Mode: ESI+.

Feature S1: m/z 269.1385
195.102 100 C11H15O3+
237.112 59 C13H17O4+
149.096 27 C10H13O+
177.091 26 C11H13O2+
167.107 26 C10H15O2+
107.086 21 C8H11+
209.117 19 C12H17O3+
135.080 17 C9H11O+
121.101 15 C9H13+
95.086 12 C7H11+
109.101 12 C8H13+
205.086 11 C12H13O3+
191.106 10 C12H15O2+
133.101 10 C10H13+
81.070 10 C6H9+
237.186 9
93.070 9 C7H9+
163.076 9 C10H11O2+
105.070 9 C8H9+
131.086 8 C10H11+
159.081 8 C11H11O+
163.112 8 C11H15O+
-> C14H21O5+; most likely C14H20O5 as [M+H]+. No structure assigned. Estimated probability 0.94. Retention 542 s.

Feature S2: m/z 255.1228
209.117 100 C12H17O3+
237.112 36 C13H17O4+
237.185 30
191.180 23
109.101 19 C8H13+
121.101 15 C9H13+
219.174 15
107.086 14 C8H11+
153.055 13 C8H9O3+
95.086 11 C7H11+
135.117 10 C10H15+
187.112 9
111.044 9 C6H7O2+
161.133 8
181.122 7 C11H17O2+
179.143 7
191.107 7 C12H15O2+
177.164 7
177.127 7 C12H17O+
137.096 6 C9H13O+
195.101 6 C11H15O3+
159.117 6 C12H15+
-> C13H19O5+; most likely C13H18O5 as [M+H]+. No structure assigned. Estimated probability 0.98. Retention 550 s.

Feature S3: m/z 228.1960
95.085 100 C7H11+
109.101 62 C8H13+
175.148 55 C13H19+
81.070 38 C6H9+
83.086 28 C6H11+
97.101 26 C7H13+
193.158 22 C13H21O+
133.101 20 C10H13+
119.085 19 C9H11+
93.070 13 C7H9+
147.117 11 C11H15+
111.080 9 C7H11O+
228.196 9 C13H26NO2+ precursor
151.148 9 C11H19+
97.065 8 C6H9O+
107.085 8 C8H11+
105.070 8 C8H9+
123.117 7 C9H15+
137.096 7
211.169 7 C13H23O2+
149.132 6 C11H17+
91.054 6 C7H7+
-> Ion formula C13H26NO2+; adduct and structure open. Estimated probability 1.00. Retention 551 s.

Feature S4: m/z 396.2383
347.186 100 C20H27O5+
379.214 55
305.139 47
301.180 32 C19H25O3+
279.122 30 C15H19O5+
361.201 29 C21H29O5+
347.148 26
205.086 26 C12H13O3+
251.127 25 C14H19O4+
319.191 23 C19H27O4+
329.175 21 C20H25O4+
273.185 20 C18H25O2+
209.153 19
319.154 19 C18H23O5+
227.107 17
283.169 17 C19H23O2+
245.117 17
241.123 16
247.097 16
301.144 15 C18H21O4+
311.149 15 C16H23O6+
291.196 15 C18H27O3+
-> C21H34NO6+; most likely C21H30O6 as [M+NH4]+. No structure assigned. Estimated probability 0.99. Retention 554 s.

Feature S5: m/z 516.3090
184.074 100 C5H15NO4P+
104.107 85 C5H14NO+
86.097 21 C5H12N+
516.310 15 C26H47NO7P+ precursor
125.000 8 C2H6O4P+
498.298 8 C26H45NO6P+
-> lysophosphatidylcholine; LPC 18:4; C26H46NO7P; [M+H]+. The chain is known only by its carbons and double bonds. Retention 559 s.

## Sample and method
Source given for the study: Ocean Environmental Samples
Instrument: Q Exactive
Setting: ocean, CCE P2107 cruise
Method: Q Exactive
Title: 220420 CCEP2107JA EnvMetabOrbi
